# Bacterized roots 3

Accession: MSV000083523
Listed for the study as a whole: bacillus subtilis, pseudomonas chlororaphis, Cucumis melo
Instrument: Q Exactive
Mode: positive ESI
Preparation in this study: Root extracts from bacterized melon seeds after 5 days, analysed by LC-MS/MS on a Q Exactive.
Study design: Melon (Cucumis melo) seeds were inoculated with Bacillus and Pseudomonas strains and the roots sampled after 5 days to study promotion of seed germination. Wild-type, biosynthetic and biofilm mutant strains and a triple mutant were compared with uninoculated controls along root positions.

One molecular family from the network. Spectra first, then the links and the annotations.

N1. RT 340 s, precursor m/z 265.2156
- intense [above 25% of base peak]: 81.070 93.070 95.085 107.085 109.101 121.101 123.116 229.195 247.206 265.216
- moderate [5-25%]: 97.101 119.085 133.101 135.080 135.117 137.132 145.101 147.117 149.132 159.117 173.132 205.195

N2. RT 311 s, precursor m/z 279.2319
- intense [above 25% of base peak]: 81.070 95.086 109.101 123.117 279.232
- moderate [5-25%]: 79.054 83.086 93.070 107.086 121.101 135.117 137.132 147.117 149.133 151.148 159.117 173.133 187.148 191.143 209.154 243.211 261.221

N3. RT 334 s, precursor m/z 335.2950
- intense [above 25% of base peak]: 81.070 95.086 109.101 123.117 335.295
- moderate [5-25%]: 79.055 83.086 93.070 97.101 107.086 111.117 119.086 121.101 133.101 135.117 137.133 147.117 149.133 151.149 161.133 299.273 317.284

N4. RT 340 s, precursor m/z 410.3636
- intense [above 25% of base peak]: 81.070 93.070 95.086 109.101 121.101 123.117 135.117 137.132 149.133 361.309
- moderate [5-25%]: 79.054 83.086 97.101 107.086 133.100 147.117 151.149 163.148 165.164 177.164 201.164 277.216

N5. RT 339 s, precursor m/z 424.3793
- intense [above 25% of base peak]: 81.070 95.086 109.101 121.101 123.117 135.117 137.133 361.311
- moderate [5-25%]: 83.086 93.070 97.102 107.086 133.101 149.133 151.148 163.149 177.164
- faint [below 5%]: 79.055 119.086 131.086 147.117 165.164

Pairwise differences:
N3 = N2 +C4H8 (56.063)
N2 = N1 +CH2 (14.016)
N5 = N2 +C8H19NO (145.147)
N4 = N2 +C7H17NO (131.132)

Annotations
N2: Peaks explained: 123.117 C9H15+, 109.101 C8H13+, 95.086 C7H11+, 81.070 C6H9+. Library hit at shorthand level: FA 18:3 | C18H30O2 | [M+H]+. Double-bond position and branching are not determined.
N3: Composition C22H39O2+; not identified further.
N1: Composition C17H29O2+; not identified further.
N5: Composition C26H50NO3+; not identified further.
N4: C25H48NO3+; most likely C25H44O3 as [M+NH4]+. No structure assigned.
